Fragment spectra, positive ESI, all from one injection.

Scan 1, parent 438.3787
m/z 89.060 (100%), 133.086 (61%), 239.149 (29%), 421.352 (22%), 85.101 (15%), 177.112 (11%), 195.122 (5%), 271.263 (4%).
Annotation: Ion C23H52NO6+, likely [M+NH4]+ of C23H48O6; structure open. Confidence 0.99. Elutes at 368 s.
Peaks:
85.101 C6H13+
195.122 C8H19O5+
239.149 C10H23O6+
421.352 C23H49O6+ (loss of NH3)
Chance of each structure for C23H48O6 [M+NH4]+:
2-[2-[2-[2-(2-tridecoxyethoxy)ethoxy]ethoxy]ethoxy]ethanol, CCCCCCCCCCCCCOCCOCCOCCOCCOCCO (30%)
something else (70%)

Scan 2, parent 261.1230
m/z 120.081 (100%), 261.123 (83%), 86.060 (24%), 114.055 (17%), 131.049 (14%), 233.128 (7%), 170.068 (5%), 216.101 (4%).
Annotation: Level 3: C14H16N2O3 | [M+H]+ | cyclo(Phe-4-Hyp) or isomer | C1C(O)CN2C(=O)C(Cc3ccccc3)NC(=O)C12 The isomer cyclo(-L-Phe-D-6-Hyp) (O=C1C(Cc2ccccc2)NC(=O)C2(O)CCCN12) fits about as well. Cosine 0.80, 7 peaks. Elutes at 114 s.
Peaks:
114.055 C5H8NO2+
120.081 C8H10N+
131.049 C9H7O+
233.128 C13H17N2O2+ (loss of CO)
261.123 C14H17N2O3+ precursor

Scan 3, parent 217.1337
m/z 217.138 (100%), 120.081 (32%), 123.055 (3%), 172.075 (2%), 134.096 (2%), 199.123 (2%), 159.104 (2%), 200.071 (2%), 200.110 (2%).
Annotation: Not annotated. Elutes at 116 s.

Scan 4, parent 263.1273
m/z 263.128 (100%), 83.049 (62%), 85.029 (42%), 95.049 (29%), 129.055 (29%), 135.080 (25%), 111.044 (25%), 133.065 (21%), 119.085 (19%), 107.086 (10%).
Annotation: Ion formula C15H19O4+; adduct and structure open. Confidence 0.99. Elutes at 333 s.
Peaks:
83.049 C5H7O+
85.029 C4H5O2+
95.049 C6H7O+
107.086 C8H11+
111.044 C6H7O2+
119.085 C9H11+
129.055 C6H9O3+
133.065 C9H9O+
135.080 C9H11O+
263.128 C15H19O4+ precursor

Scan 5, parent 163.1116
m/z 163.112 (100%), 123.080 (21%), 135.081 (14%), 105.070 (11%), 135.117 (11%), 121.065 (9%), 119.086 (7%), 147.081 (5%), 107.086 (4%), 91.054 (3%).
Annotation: Ion formula C11H15O+; adduct and structure open. May be an in-source fragment. Confidence 1.00. Elutes at 196 s.
Peaks:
91.054 C7H7+ (loss of C4H8O)
105.070 C8H9+ (loss of C3H6O)
107.086 C8H11+ (loss of C3H4O)
119.086 C9H11+ (loss of C2H4O)
121.065 C8H9O+ (loss of C3H6)
123.080 C8H11O+ (loss of C3H4)
135.081 C9H11O+ (loss of C2H4)
135.117 C10H15+ (loss of CO)
147.081 C10H11O+ (loss of CH4)
163.112 C11H15O+ precursor

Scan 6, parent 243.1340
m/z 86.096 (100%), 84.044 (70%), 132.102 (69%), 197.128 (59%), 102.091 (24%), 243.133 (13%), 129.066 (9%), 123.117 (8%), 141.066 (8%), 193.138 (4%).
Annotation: Ion formula C11H19N2O4+; adduct and structure open. Likely class: Carboxylic acids and derivatives. Confidence 1.00. Elutes at 108 s.
Peaks:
84.044 C4H6NO+
86.096 C5H12N+
102.091 C5H12NO+
123.117 C9H15+
129.066 C5H9N2O2+
132.102 C6H14NO2+
141.066 C6H9N2O2+
197.128 C10H17N2O2+ (loss of CH2O2)
243.133 C11H19N2O4+ precursor

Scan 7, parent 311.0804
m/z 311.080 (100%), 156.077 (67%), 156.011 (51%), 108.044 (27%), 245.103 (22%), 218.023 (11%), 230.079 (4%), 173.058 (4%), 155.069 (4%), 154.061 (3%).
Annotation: Sulfadimethoxine, C12H14N4O4S, [M+H]+, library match (level 2). SMILES c1c(NS(=O)(=O)c2ccc(N)cc2)nc(OC)nc1OC. Elutes at 179 s.
Peaks:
108.044 C6H6NO+
154.061 C6H8N3O2+ from *Nc1cc(OC)nc(OC)n1
156.011 C6H6NO2S+ from *S(=O)(=O)c1ccc(N)cc1
156.077 C6H10N3O2+ from *Nc1cc(OC)nc(OC)n1
218.023 C6H8N3O4S+ from *S(=O)(=O)Nc1cc(OC)nc(OC)n1
245.103 C12H13N4O2+ (loss of H2O2S)
311.080 C12H15N4O4S+ precursor

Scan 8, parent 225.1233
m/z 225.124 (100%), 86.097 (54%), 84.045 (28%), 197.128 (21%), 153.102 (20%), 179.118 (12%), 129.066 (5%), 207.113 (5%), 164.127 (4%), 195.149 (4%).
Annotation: Ion formula C11H17N2O3+; adduct and structure open. Confidence 1.00. Elutes at 111 s.
Peaks:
84.045 C4H6NO+
86.097 C5H12N+
129.066 C5H9N2O2+ (loss of C6H8O)
153.102 C8H13N2O+ (loss of C3H4O2)
179.118 C10H15N2O+ (loss of CH2O2)
197.128 C10H17N2O2+ (loss of CO)
207.113 C11H15N2O2+ (loss of H2O)
225.124 C11H17N2O3+ precursor
Chance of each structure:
Pyroglutamylleucine, CC(C)CC(NC(=O)C1CCC(=O)N1)C(=O)O as [M+H-H2O]+ (14%)
CC(C)CC1NC(=O)C(CCC(=O)O)NC1=O as [M+H-H2O]+ (13%)
CC(C)CC1NC(=O)C2CC(=O)CN2C1=O as [M+H]+ (in silico) (3%)
something else (70%)

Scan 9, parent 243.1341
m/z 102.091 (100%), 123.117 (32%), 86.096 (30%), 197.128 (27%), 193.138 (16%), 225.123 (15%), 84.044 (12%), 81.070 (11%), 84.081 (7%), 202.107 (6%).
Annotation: Ion C11H19N2O4+, likely [M+H]+ of C11H18N2O4; structure open. Likely class: Carboxylic acids and derivatives. Confidence 0.90. Elutes at 95 s.
Peaks:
81.070 C6H9+
84.044 C4H6NO+
84.081 C5H10N+
86.096 C5H12N+
102.091 C5H12NO+
123.117 C9H15+
197.128 C10H17N2O2+ (loss of CH2O2)
202.107 C9H16NO4+ (loss of C2H3N)
225.123 C11H17N2O3+ (loss of H2O)
Chance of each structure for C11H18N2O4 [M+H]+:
CC(C)CC1NC(=O)C(CCC(=O)O)NC1=O (15%)
Pyroglutamylleucine, CC(C)CC(NC(=O)C1CCC(=O)N1)C(=O)O (6%)
3-(5-butan-2-yl-3,6-dioxopiperazin-2-yl)propanoic acid, CCC(C)C1NC(=O)C(CCC(=O)O)NC1=O (4%)
PyroglutamylIsoleucine, CCC(C)C(NC(=O)C1CCC(=O)N1)C(=O)O (3%)
something else (72%)

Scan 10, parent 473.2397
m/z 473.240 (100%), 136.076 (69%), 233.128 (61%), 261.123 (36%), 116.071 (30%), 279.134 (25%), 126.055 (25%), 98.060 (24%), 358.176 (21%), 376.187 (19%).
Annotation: Ion C24H33N4O6+, likely [M+H]+ of C24H32N4O6; structure open. Confidence 0.99. Elutes at 103 s.
Peaks:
98.060 C5H8NO+
116.071 C5H10NO2+
126.055 C6H8NO2+
136.076 C8H10NO+
233.128 C13H17N2O2+
261.123 C14H17N2O3+
279.134 C14H19N2O4+
358.176 C19H24N3O4+
376.187 C19H26N3O5+ (loss of C5H7NO)
473.240 C24H33N4O6+ precursor
Chance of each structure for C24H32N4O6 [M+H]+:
O=C(O)C1CCCN1C(=O)C(Cc1ccc(O)cc1)NC(=O)C1CCCN1C(=O)C1CCCN1 (in silico) (23%)
something else (77%)

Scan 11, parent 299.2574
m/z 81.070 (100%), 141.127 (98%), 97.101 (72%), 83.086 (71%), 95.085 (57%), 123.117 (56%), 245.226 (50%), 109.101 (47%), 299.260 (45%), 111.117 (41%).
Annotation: Ion formula C18H35O3+; adduct and structure open. Confidence 1.00. Elutes at 348 s.
Peaks:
81.070 C6H9+
83.086 C6H11+
95.085 C7H11+
97.101 C7H13+
109.101 C8H13+
111.117 C8H15+
123.117 C9H15+
141.127 C9H17O+
245.226 C18H29+ (loss of 3 H2O)
299.260 C18H35O3+ precursor

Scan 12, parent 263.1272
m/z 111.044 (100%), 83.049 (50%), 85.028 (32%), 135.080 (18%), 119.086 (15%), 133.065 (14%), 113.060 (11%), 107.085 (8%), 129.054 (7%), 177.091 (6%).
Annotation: Ion formula C15H19O4+; adduct and structure open. Confidence 0.99. Elutes at 317 s.
Peaks:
83.049 C5H7O+
85.028 C4H5O2+
107.085 C8H11+
111.044 C6H7O2+
113.060 C6H9O2+
119.086 C9H11+
129.054 C6H9O3+
133.065 C9H9O+
135.080 C9H11O+
177.091 C11H13O2+ (loss of C4H6O2)

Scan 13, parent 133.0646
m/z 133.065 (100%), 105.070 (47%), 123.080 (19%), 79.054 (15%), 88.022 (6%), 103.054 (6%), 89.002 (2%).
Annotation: Ion formula C9H9O+; adduct and structure open. Confidence 1.00. Elutes at 313 s.
Peaks:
79.054 C6H7+ (loss of C3H2O)
103.054 C8H7+ (loss of CH2O)
105.070 C8H9+ (loss of CO)
133.065 C9H9O+ precursor

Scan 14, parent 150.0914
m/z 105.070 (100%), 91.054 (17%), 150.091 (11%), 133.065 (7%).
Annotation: Ion formula C9H12NO+; adduct and structure open. Confidence 1.00. Elutes at 129 s.
Peaks:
91.054 C7H7+ (loss of C2H5NO)
105.070 C8H9+ (loss of CH3NO)
133.065 C9H9O+ (loss of NH3)
150.091 C9H12NO+ precursor

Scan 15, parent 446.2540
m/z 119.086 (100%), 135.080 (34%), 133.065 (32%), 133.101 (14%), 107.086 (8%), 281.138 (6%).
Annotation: Ion C25H36NO6+, likely [M+NH4]+ of C25H32O6; structure open. Confidence 0.96. Elutes at 283 s.
Peaks:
107.086 C8H11+
119.086 C9H11+
133.065 C9H9O+
133.101 C10H13+
135.080 C9H11O+
281.138 C15H21O5+
Chance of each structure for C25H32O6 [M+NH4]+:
Cc1ccc(C2OC3COC(c4ccc(C(C)C)cc4)OC3C(C(O)CO)O2)cc1C (19%)
Cc1ccc(C2OCC3OC(c4ccc(C(C)C)cc4)OC(C(O)CO)C3O2)cc1C (10%)
Cc1ccc(C2OC(C(O)CO)C3OC(c4ccc(C)c(C)c4)OC(C)C3O2)cc1C (5%)
something else (66%)

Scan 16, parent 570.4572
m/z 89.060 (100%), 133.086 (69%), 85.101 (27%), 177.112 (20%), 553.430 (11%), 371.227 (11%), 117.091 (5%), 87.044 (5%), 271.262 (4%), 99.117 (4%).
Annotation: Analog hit: Polidocanol | CCCCCCCCCCCCOCCOCCOCCOCCOCCOCCOCCOCCOCCO | [M+NH4]+ | delta -30.0106 | -CH2O. Likely C29H60O9, observed as [M+NH4]+. The scaffold is a hypothesis. Elutes at 351 s.
Peaks:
85.101 C6H13+
87.044 C4H7O2+
89.060 C4H9O2+
99.117 C7H15+
117.091 C6H13O2+
133.086 C6H13O3+
177.112 C8H17O4+
271.262 C17H35O2+
371.227 C16H35O9+
553.430 C29H61O9+ (loss of NH3)

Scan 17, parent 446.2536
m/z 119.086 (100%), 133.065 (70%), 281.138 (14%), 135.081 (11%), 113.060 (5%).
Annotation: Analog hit: Eplerenone | COC(=O)C1C=C2CC(=O)CCC2(C)C23OC2CC2(C)C(CCC24CCC(=O)O4)C13 | [M+NH4]+ | delta +14.0157 | +CH2. So [M+NH4]+ of C25H32O6. The link is tentative. Elutes at 299 s.
Peaks:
119.086 C9H11+
133.065 C9H9O+
135.081 C9H11O+
281.138 C15H21O5+

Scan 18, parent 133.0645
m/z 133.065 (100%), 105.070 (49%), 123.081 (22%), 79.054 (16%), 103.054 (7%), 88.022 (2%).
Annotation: Ion formula C9H9O+; adduct and structure open. Confidence 1.00. Elutes at 277 s.
Peaks:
79.054 C6H7+ (loss of C3H2O)
103.054 C8H7+ (loss of CH2O)
105.070 C8H9+ (loss of CO)
133.065 C9H9O+ precursor

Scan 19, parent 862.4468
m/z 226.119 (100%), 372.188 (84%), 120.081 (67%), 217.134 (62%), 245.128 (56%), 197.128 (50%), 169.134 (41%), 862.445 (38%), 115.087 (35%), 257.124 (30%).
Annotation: Ion C43H60N9O10+, likely [M+H]+ of C43H59N9O10; structure open. Confidence 0.94. Elutes at 151 s.
Peaks:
115.087 C5H11N2O+
120.081 C8H10N+
169.134 C9H17N2O+
197.128 C10H17N2O2+
217.134 C13H17N2O+
226.119 C10H16N3O3+
245.128 C14H17N2O2+
862.445 C43H60N9O10+ precursor
Chance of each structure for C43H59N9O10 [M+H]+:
CC(C)C(N)C(=O)N1CCCC1C(=O)NC(Cc1ccccc1)C(=O)NC(Cc1ccccc1)C(=O)N1CCCC1C(=O)NC(CCC(N)=O)C(=O)NC(CCC(N)=O)C(=O)O (in silico) (21%)
something else (79%)

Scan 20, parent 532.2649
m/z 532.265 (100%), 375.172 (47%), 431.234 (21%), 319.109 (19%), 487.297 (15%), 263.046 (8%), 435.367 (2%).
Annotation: Unassigned. Elutes at 365 s.

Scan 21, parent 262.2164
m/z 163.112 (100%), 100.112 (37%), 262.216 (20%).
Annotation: Ion formula C17H28NO+; adduct and structure open. Confidence 1.00. Elutes at 197 s.
Peaks:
100.112 C6H14N+
163.112 C11H15O+ (loss of C6H13N)
262.216 C17H28NO+ precursor

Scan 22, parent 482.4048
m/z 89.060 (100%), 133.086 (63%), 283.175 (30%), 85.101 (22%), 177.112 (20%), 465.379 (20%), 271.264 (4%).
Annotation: Ion C25H56NO7+, likely [M+NH4]+ of C25H52O7; structure open. Confidence 0.99. Elutes at 354 s.
Peaks:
85.101 C6H13+
283.175 C12H27O7+
465.379 C25H53O7+ (loss of NH3)
Chance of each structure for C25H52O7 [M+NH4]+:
CCCCCCCCCCCCCOCCOCCOCCOCCOCCOCCO (30%)
CC(C)CCCCCCCCCCOCCOCCOCCOCCOCCOCCO (9%)
something else (61%)

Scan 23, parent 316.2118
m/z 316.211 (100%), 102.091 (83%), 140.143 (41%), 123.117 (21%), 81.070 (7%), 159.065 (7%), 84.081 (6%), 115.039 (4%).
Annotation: Ion C16H30NO5+, likely [M+H]+ of C16H29NO5; structure open. Confidence 0.99. Elutes at 118 s.
Peaks:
81.070 C6H9+
84.081 C5H10N+
102.091 C5H12NO+
115.039 C5H7O3+
123.117 C9H15+
140.143 C9H18N+
159.065 C7H11O4+
316.211 C16H30NO5+ precursor
Chance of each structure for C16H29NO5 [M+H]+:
COC(=O)CCC(=O)OCCN1C(C)(C)CC(O)CC1(C)C (50%)
C=C(CC(=O)OC)OOCCN1C(C)(C)CC(O)CC1(C)C (6%)
something else (44%)

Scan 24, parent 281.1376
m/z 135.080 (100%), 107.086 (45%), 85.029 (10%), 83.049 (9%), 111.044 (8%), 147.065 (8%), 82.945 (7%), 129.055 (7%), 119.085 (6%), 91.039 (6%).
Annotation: Ion formula C15H21O5+; adduct and structure open. Confidence 0.99. Elutes at 258 s.
Peaks:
83.049 C5H7O+
85.029 C4H5O2+
91.039 C3H7O3+
107.086 C8H11+
111.044 C6H7O2+
119.085 C9H11+
129.055 C6H9O3+
135.080 C9H11O+
147.065 C6H11O4+
Chance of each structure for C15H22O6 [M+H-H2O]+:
Cc1ccc(C2OC(CO)C(O)C(C(O)CO)O2)cc1C (9%)
Cc1ccc(C2OCC(O)C(C(O)C(O)CO)O2)c(C)c1 (5%)
something else (86%)

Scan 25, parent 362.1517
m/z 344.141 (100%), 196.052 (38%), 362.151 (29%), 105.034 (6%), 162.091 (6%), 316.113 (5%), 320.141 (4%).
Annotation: Ion C20H25ClNO3+, likely [M+H]+ of C20H24ClNO3; structure open. Confidence 0.95. Elutes at 326 s.
Peaks:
105.034 C7H5O+
162.091 C10H12NO+
196.052 C10H11ClNO+
320.141 C18H23ClNO2+ (loss of C2H2O)
344.141 C20H23ClNO2+ (loss of H2O)
362.151 C20H25ClNO3+ precursor

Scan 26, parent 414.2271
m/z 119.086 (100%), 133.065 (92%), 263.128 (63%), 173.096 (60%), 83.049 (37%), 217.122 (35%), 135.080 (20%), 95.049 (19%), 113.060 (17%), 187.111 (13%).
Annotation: Ion formula C24H32NO5+; adduct and structure open. Confidence 0.97. Elutes at 328 s.
Peaks:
83.049 C5H7O+
95.049 C6H7O+
113.060 C6H9O2+
119.086 C9H11+
133.065 C9H9O+
135.080 C9H11O+
173.096 C12H13O+
187.111 C13H15O+
217.122 C14H17O2+
263.128 C15H19O4+

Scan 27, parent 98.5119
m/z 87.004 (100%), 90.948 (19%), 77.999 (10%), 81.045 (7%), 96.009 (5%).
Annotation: No annotation. Elutes at 249 s.

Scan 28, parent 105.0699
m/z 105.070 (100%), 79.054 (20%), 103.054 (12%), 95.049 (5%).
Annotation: Ion formula C8H9+; adduct and structure open. Confidence 1.00. Elutes at 297 s.
Peaks:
79.054 C6H7+ (loss of C2H2)
105.070 C8H9+ precursor

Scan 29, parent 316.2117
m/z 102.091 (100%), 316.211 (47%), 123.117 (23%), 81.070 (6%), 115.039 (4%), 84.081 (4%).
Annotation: Ion C16H30NO5+, likely [M+H]+ of C16H29NO5; structure open. Confidence 0.91. Elutes at 100 s.
Peaks:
81.070 C6H9+
84.081 C5H10N+
102.091 C5H12NO+
115.039 C5H7O3+
123.117 C9H15+
316.211 C16H30NO5+ precursor
Chance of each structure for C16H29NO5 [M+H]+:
COC(=O)CCC(=O)OCCN1C(C)(C)CC(O)CC1(C)C (11%)
CC1(C)CC(OC(=O)CCCC(=O)O)CC(C)(C)N1CCO (in silico) (3%)
COC(=O)CCC(=O)OC1CC(C)(C)N(CCO)C(C)(C)C1 (in silico) (3%)
something else (83%)

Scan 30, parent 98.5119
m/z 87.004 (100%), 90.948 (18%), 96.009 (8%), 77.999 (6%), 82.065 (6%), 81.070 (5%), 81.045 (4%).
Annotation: Unknown. Elutes at 242 s.

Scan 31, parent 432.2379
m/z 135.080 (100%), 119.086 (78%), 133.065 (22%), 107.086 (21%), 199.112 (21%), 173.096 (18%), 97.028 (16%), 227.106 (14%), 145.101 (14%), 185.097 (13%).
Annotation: Ion C24H34NO6+, likely [M+NH4]+ of C24H30O6; structure open. Confidence 0.98. Elutes at 247 s.
Peaks:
97.028 C5H5O2+
107.086 C8H11+
119.086 C9H11+
133.065 C9H9O+
135.080 C9H11O+
145.101 C11H13+
173.096 C12H13O+
185.097 C13H13O+
199.112 C14H15O+
227.106 C15H15O2+
Chance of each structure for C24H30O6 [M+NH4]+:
Cc1ccc(C2OC(C(O)CO)C3(O)C(O2)C(O)C3c2ccc(C)cc2C)c(C)c1 (7%)
Cc1ccc(C2OC(C(O)CO)C3(O)C(O2)C(O)C3c2ccc(C)c(C)c2)cc1C (6%)
Cc1cc(C)cc(C2OC(C(O)CO)C3(O)C(O2)C(O)C3c2cc(C)cc(C)c2)c1 (4%)
Dimethyldibenzylidene sorbitol, Cc1ccc(C2OC3COC(c4ccc(C)c(C)c4)OC3C(C(O)CO)O2)cc1C (4%)
Cc1ccc(C2OCC(C(O)C(O)C3COC(c4ccc(C)c(C)c4)O3)O2)cc1C (3%)
something else (76%)

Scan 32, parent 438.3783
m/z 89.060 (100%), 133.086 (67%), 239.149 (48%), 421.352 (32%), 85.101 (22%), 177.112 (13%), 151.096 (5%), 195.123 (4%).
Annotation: Ion C23H52NO6+, likely [M+NH4]+ of C23H48O6; structure open. Confidence 0.99. Elutes at 354 s.
Peaks:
85.101 C6H13+
151.096 C6H15O4+
195.123 C8H19O5+
239.149 C10H23O6+
421.352 C23H49O6+ (loss of NH3)
Chance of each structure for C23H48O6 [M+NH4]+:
2-[2-[2-[2-(2-tridecoxyethoxy)ethoxy]ethoxy]ethoxy]ethanol, CCCCCCCCCCCCCOCCOCCOCCOCCOCCO (30%)
something else (70%)

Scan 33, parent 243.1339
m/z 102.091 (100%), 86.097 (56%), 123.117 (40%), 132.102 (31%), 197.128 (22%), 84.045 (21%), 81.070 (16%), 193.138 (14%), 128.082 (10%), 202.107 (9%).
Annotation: Ion formula C11H19N2O4+; adduct and structure open. Confidence 1.00. Elutes at 120 s.
Peaks:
81.070 C6H9+
84.045 C4H6NO+
86.097 C5H12N+
102.091 C5H12NO+
123.117 C9H15+
132.102 C6H14NO2+
197.128 C10H17N2O2+ (loss of CH2O2)
202.107 C9H16NO4+ (loss of C2H3N)
Chance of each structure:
Pyroglutamylleucine, CC(C)CC(NC(=O)C1CCC(=O)N1)C(=O)O as [M+H]+ (22%)
CC(C)CC1NC(=O)C(CCC(=O)O)NC1=O as [M+H]+ (11%)
Glu-Leu, CC(C)CC(NC(=O)C(N)CCC(=O)O)C(=O)O as [M+H-H2O]+ (6%)
PyroglutamylIsoleucine, CCC(C)C(NC(=O)C1CCC(=O)N1)C(=O)O as [M+H]+ (4%)
something else (57%)

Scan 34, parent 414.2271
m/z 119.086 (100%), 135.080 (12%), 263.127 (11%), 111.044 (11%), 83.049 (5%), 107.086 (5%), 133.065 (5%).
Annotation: Ion C24H32NO5+, likely [M+NH4]+ of C24H28O5; structure open. Confidence 0.96. Elutes at 312 s.
Peaks:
83.049 C5H7O+
107.086 C8H11+
111.044 C6H7O2+
119.086 C9H11+
133.065 C9H9O+
135.080 C9H11O+
263.127 C15H19O4+

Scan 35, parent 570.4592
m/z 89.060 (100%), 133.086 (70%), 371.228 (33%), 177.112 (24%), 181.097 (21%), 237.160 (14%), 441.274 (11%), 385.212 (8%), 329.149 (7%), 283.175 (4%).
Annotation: Ion C29H64NO9+, likely [M+NH4]+ of C29H60O9; structure open. Confidence 0.93. Elutes at 359 s.
Peaks:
89.060 C4H9O2+
133.086 C6H13O3+
177.112 C8H17O4+
283.175 C12H27O7+
371.228 C16H35O9+
Chance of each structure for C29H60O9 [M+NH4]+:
CCCCCCCCCCCC(C)OCCOCCOCCOCCOCCOCCOCCOCCO (26%)
CCCCCCCCCCCCCOCCOCCOCCOCCOCCOCCOCCOCCO (14%)
CCCCCCCCCCC(CC)OCCOCCOCCOCCOCCOCCOCCOCCO (in silico) (4%)
CCCCCCC(CCCCCC)OCCOCCOCCOCCOCCOCCOCCOCCO (in silico) (3%)
something else (53%)

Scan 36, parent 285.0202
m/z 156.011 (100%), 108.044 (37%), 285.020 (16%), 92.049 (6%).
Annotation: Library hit: Sulfachloropyridazine; C10H9ClN4O2S; [M+H]+; Nc1ccc(S(=O)(=O)Nc2ccc(Cl)nn2)cc1. Elutes at 135 s.
Peaks:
92.049 C6H6N+ from *c1ccc(N)cc1
108.044 C6H6NO+
156.011 C6H6NO2S+ from *S(=O)(=O)c1ccc(N)cc1
285.020 C10H10ClN4O2S+ precursor

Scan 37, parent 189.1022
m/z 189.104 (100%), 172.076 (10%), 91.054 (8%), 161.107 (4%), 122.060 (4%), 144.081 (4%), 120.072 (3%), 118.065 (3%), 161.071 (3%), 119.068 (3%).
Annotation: No confident match or formula. Elutes at 163 s.

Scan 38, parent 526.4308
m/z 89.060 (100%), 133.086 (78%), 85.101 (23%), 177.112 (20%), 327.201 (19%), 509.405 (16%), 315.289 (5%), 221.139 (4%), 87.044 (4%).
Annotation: Ion C27H60NO8+, likely [M+NH4]+ of C27H56O8; structure open. Confidence 0.97. Elutes at 353 s.
Peaks:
85.101 C6H13+
87.044 C4H7O2+
327.201 C14H31O8+
509.405 C27H57O8+ (loss of NH3)
Chance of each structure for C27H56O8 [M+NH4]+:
CCCCCCCCCCCCCOCCOCCOCCOCCOCCOCCOCCO (19%)
CCCCCCCCCCCC(C)OCCOCCOCCOCCOCCOCCOCCO (in silico) (10%)
something else (71%)

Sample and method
Sample origin: Homo sapiens
Mass spectrometer: Q Exactive
Sample: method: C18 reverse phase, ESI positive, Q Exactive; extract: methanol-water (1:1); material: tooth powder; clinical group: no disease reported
Study: phase2 1000 teeth
Repository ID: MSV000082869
